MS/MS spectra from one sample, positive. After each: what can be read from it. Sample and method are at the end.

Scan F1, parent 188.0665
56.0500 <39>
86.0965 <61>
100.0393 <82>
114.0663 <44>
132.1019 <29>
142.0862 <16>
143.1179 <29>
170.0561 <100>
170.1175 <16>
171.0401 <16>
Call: The ion is C6H10N3O4+. (p = 0.99). RT 36 s.
Peak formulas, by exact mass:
  56.0500 C3H6N+
  100.0393 C4H6NO2+ (loss of C2H4N2O2)
  114.0663 C4H8N3O+ (loss of C2H2O3)
  170.0561 C6H8N3O3+ (loss of H2O)
  171.0401 C6H7N2O4+ (loss of NH3)

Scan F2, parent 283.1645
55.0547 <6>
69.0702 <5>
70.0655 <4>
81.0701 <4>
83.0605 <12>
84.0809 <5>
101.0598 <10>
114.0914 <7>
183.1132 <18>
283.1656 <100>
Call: Tentative composition C14H23N2O4+. (p = 0.53). RT 60 s.
Peak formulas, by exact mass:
  55.0547 C4H7+
  69.0702 C5H9+
  70.0655 C4H8N+
  81.0701 C6H9+
  83.0605 C4H7N2+
  84.0809 C5H10N+
  101.0598 C5H9O2+
  114.0914 C6H12NO+
  183.1132 C9H15N2O2+
  283.1656 C14H23N2O4+ precursor

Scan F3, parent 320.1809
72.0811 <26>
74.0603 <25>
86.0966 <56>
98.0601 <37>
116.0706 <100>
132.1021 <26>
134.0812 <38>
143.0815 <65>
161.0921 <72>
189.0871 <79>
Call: Ion C13H26N3O6+, likely [M+H]+ of C13H25N3O6; structure open. (p = 0.94). RT 51 s.
Candidates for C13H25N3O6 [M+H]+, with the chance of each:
  Ser-Thr-Ile, CCC(C)C(NC(=O)C(NC(=O)C(N)CO)C(C)O)C(=O)O (0.10)
  Ser-Thr-Leu, CC(C)CC(NC(=O)C(NC(=O)C(N)CO)C(C)O)C(=O)O (0.10)
  something else (0.80)
Peak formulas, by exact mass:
  72.0811 C4H10N+
  74.0603 C3H8NO+
  86.0966 C5H12N+
  98.0601 C5H8NO+
  116.0706 C5H10NO2+
  132.1021 C6H14NO2+
  134.0812 C5H12NO3+
  143.0815 C6H11N2O2+
  161.0921 C6H13N2O3+
  189.0871 C7H13N2O4+

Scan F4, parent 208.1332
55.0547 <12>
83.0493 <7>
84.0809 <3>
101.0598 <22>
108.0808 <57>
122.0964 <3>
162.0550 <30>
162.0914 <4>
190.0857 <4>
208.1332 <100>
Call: The ion is C12H18NO2+. (p = 1.00). RT 39 s.
Peak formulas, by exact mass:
  55.0547 C4H7+
  83.0493 C5H7O+
  84.0809 C5H10N+
  101.0598 C5H9O2+
  108.0808 C7H10N+
  122.0964 C8H12N+ (loss of C4H6O2)
  162.0914 C10H12NO+ (loss of C2H6O)
  208.1332 C12H18NO2+ precursor

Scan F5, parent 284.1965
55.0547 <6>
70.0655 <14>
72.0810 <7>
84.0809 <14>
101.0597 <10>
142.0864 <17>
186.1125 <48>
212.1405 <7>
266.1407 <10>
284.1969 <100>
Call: Tentative composition C14H26N3O3+. (p = 0.53). RT 42 s.
Peak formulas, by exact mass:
  55.0547 C4H7+
  70.0655 C4H8N+
  72.0810 C4H10N+
  84.0809 C5H10N+
  101.0597 C5H9O2+
  142.0864 C7H12NO2+
  186.1125 C9H16NO3+ (loss of C5H10N2)
  212.1405 C10H18N3O2+ (loss of C4H8O)
  284.1969 C14H26N3O3+ precursor

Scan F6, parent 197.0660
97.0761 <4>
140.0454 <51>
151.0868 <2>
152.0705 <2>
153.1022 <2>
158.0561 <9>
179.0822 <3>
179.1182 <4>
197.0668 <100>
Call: Ion C7H9N4O3+, likely [M+H]+ of C7H8N4O3; structure open. (p = 0.94). RT 54 s.
Candidates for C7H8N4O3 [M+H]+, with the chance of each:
  1,7-dimethyluric acid, Cn1c(=O)[nH]c2[nH]c(=O)n(C)c2c1=O (0.15)
  something else (0.85)
Peak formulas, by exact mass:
  97.0761 C5H9N2+ (loss of C2N2O3)
  140.0454 C5H6N3O2+ (loss of C2H3NO)
  158.0561 C5H8N3O3+ (loss of C2HN)
  197.0668 C7H9N4O3+ precursor

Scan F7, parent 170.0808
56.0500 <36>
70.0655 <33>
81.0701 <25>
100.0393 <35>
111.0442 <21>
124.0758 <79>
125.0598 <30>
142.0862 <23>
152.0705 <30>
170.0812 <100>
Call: Ion C8H12NO3+, likely [M+H]+ of C8H11NO3; structure open. (p = 0.82). RT 39 s.
Peak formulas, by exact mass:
  56.0500 C3H6N+
  70.0655 C4H8N+
  81.0701 C6H9+ (loss of C2H3NO3)
  100.0393 C4H6NO2+ (loss of C4H6O)
  111.0442 C6H7O2+ (loss of C2H5NO)
  124.0758 C7H10NO+ (loss of CH2O2)
  125.0598 C7H9O2+ (loss of CH3NO)
  142.0862 C7H12NO2+ (loss of CO)
  152.0705 C8H10NO2+ (loss of H2O)
  170.0812 C8H12NO3+ precursor

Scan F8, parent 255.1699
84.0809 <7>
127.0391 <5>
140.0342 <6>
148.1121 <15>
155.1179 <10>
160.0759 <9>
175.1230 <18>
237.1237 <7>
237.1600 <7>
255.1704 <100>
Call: Ion C13H23N2O3+, likely [M+H]+ of C13H22N2O3; structure open. (p = 0.76). RT 40 s.
Peak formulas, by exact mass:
  84.0809 C5H10N+
  127.0391 C6H7O3+
  140.0342 C6H6NO3+
  148.1121 C10H14N+
  155.1179 C8H15N2O+
  160.0759 C10H10NO+ (loss of C3H13NO2)
  175.1230 C11H15N2+ (loss of C2H8O3)
  237.1600 C13H21N2O2+ (loss of H2O)
  255.1704 C13H23N2O3+ precursor

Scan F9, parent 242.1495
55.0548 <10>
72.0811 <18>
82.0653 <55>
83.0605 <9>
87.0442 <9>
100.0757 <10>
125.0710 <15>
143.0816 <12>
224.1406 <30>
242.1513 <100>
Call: The ion is C11H20N3O3+. (p = 0.95). RT 36 s.
Peak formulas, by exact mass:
  55.0548 C4H7+
  72.0811 C4H10N+
  82.0653 C5H8N+
  83.0605 C4H7N2+
  87.0442 C4H7O2+
  100.0757 C5H10NO+
  125.0710 C6H9N2O+
  143.0816 C6H11N2O2+ (loss of C5H9NO)
  224.1406 C11H18N3O2+ (loss of H2O)
  242.1513 C11H20N3O3+ precursor

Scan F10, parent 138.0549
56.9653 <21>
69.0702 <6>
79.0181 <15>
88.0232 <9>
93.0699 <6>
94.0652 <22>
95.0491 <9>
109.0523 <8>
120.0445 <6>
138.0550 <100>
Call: The ion is C7H8NO2+. (p = 1.00). RT 42 s.
Peak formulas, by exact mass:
  79.0181 C5H3O+ (loss of C2H5NO)
  94.0652 C6H8N+ (loss of CO2)
  95.0491 C6H7O+ (loss of HNCO)
  109.0523 C6H7NO+•
  120.0445 C7H6NO+ (loss of H2O)
  138.0550 C7H8NO2+ precursor

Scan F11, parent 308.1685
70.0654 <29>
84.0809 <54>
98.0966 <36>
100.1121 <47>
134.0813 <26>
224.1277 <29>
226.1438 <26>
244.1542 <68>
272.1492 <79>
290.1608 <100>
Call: Tentative composition C13H26NO7+. (p = 0.80). RT 44 s.
Peak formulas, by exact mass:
  70.0654 C4H8N+
  84.0809 C5H10N+
  98.0966 C6H12N+
  100.1121 C6H14N+
  134.0813 C5H12NO3+
  224.1277 C12H18NO3+ (loss of CH8O4)
  226.1438 C12H20NO3+ (loss of CH6O4)
  244.1542 C12H22NO4+ (loss of CH2O2 + H2O)
  272.1492 C13H22NO5+ (loss of 2 H2O)
  290.1608 C13H24NO6+ (loss of H2O)

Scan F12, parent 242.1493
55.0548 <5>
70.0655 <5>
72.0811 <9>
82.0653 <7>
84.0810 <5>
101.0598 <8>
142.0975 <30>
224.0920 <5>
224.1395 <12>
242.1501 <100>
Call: Ion C11H20N3O3+, likely [M+H]+ of C11H19N3O3; structure open. (p = 0.80). RT 58 s.
Peak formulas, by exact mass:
  55.0548 C4H7+
  70.0655 C4H8N+
  72.0811 C4H10N+
  82.0653 C5H8N+
  84.0810 C5H10N+
  101.0598 C5H9O2+
  142.0975 C6H12N3O+
  224.1395 C11H18N3O2+ (loss of H2O)
  242.1501 C11H20N3O3+ precursor

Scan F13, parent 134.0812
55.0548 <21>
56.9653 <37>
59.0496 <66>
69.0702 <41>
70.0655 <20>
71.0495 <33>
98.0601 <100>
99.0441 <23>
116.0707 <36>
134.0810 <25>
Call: The ion is C5H12NO3+. (p = 0.99). RT 43 s.
Peak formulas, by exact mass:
  55.0548 C4H7+ (loss of CH5NO3)
  59.0496 C3H7O+ (loss of C2H5NO2)
  70.0655 C4H8N+ (loss of CH2O2 + H2O)
  71.0495 C4H7O+ (loss of CH5NO2)
  98.0601 C5H8NO+ (loss of 2 H2O)
  99.0441 C5H7O2+ (loss of H2O + NH3)
  116.0707 C5H10NO2+ (loss of H2O)
  134.0810 C5H12NO3+ precursor

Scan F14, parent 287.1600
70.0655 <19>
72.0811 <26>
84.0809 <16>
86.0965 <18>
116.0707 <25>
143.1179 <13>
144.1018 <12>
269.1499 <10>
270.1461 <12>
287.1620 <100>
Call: Ion C13H23N2O5+, likely [M+H]+ of C13H22N2O5; structure open. (p = 0.92). RT 45 s.
Peak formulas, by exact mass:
  70.0655 C4H8N+
  72.0811 C4H10N+
  84.0809 C5H10N+
  86.0965 C5H12N+
  116.0707 C5H10NO2+
  143.1179 C7H15N2O+
  144.1018 C7H14NO2+
  269.1499 C13H21N2O4+ (loss of H2O)
  287.1620 C13H23N2O5+ precursor

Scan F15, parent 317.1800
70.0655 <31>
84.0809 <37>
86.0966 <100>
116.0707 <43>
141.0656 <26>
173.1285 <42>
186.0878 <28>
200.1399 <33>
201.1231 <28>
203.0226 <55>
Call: Ion C13H25N4O5+, likely [M+H]+ of C13H24N4O5; structure open. (p = 0.91). RT 41 s.
Peak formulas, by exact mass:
  70.0655 C4H8N+
  84.0809 C5H10N+
  86.0966 C5H12N+
  116.0707 C5H10NO2+
  141.0656 C6H9N2O2+
  173.1285 C8H17N2O2+
  186.0878 C7H12N3O3+
  200.1399 C9H18N3O2+
  201.1231 C9H17N2O3+

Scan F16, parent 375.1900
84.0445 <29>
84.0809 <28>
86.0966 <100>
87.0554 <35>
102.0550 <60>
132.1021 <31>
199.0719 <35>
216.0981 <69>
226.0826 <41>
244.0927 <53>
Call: Ion C15H27N4O7+, likely [M+H]+ of C15H26N4O7; structure open. (p = 0.97). RT 60 s.
Candidates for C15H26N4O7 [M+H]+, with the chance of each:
  Asn-Glu-Ile, CCC(C)C(NC(=O)C(CCC(=O)O)NC(=O)C(N)CC(N)=O)C(=O)O (0.09)
  Asn-Glu-Leu, CC(C)CC(NC(=O)C(CCC(=O)O)NC(=O)C(N)CC(N)=O)C(=O)O (0.06)
  something else (0.85)
Peak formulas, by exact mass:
  84.0445 C4H6NO+
  84.0809 C5H10N+
  86.0966 C5H12N+
  87.0554 C3H7N2O+
  102.0550 C4H8NO2+
  132.1021 C6H14NO2+
  199.0719 C8H11N2O4+
  216.0981 C8H14N3O4+
  226.0826 C9H12N3O4+
  244.0927 C9H14N3O5+

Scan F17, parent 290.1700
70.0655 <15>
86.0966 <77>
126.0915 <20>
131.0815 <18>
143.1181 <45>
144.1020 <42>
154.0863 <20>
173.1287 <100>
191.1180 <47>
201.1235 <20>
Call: Ion C12H24N3O5+, likely [M+H]+ of C12H23N3O5; structure open. (p = 0.97). RT 38 s.
Peak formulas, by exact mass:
  70.0655 C4H8N+
  86.0966 C5H12N+
  126.0915 C7H12NO+
  131.0815 C5H11N2O2+
  143.1181 C7H15N2O+
  144.1020 C7H14NO2+
  154.0863 C8H12NO2+
  173.1287 C8H17N2O2+
  191.1180 C11H15N2O+ (loss of CH9NO4)
  201.1235 C9H17N2O3+ (loss of C3H7NO2)

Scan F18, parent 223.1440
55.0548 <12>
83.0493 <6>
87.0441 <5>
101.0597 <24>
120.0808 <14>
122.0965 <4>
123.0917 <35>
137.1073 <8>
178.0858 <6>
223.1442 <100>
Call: Tentative composition C12H19N2O2+. (p = 0.70). RT 37 s.
Peak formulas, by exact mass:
  55.0548 C4H7+
  83.0493 C5H7O+
  87.0441 C4H7O2+
  101.0597 C5H9O2+
  120.0808 C8H10N+
  122.0965 C8H12N+
  123.0917 C7H11N2+
  137.1073 C8H13N2+ (loss of C4H6O2)
  178.0858 C10H12NO2+ (loss of C2H7N)
  223.1442 C12H19N2O2+ precursor

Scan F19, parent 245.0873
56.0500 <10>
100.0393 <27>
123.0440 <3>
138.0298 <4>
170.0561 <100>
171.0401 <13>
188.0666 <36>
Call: Ion C8H13N4O5+, likely [M+H]+ of C8H12N4O5; structure open. (p = 0.94). RT 46 s.
Peak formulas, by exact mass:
  56.0500 C3H6N+
  100.0393 C4H6NO2+
  170.0561 C6H8N3O3+ (loss of C2H5NO2)
  171.0401 C6H7N2O4+ (loss of C2H6N2O)
  188.0666 C6H10N3O4+ (loss of C2H3NO)

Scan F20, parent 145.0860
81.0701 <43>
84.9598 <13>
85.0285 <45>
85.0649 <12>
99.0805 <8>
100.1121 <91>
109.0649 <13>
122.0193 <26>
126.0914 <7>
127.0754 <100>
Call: Ion C7H13O3+, likely [M+H]+ of C7H12O3; structure open. (p = 0.94). RT 40 s.
Candidates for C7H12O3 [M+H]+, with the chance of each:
  3-(oxolan-2-yl)propanoic acid, O=C(O)CCC1CCCO1 (0.06)
  5-(2-hydroxypropyl)oxolan-2-one, CC(O)CC1CCC(=O)O1 (0.04)
  something else (0.90)
Peak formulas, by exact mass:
  81.0701 C6H9+ (loss of CH2O2 + H2O)
  85.0285 C4H5O2+ (loss of C3H8O)
  85.0649 C5H9O+ (loss of C2H4O2)
  99.0805 C6H11O+ (loss of CH2O2)
  109.0649 C7H9O+ (loss of 2 H2O)
  127.0754 C7H11O2+ (loss of H2O)

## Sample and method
Species: Homo sapiens
Mass spectrometer: Q Exactive
Clinical group: healthy
Material: feces
Extract: ethanol-water (9:1)
Method: C18 positive ESI, Q Exactive
Title: Amerindians UrbanizationGradient
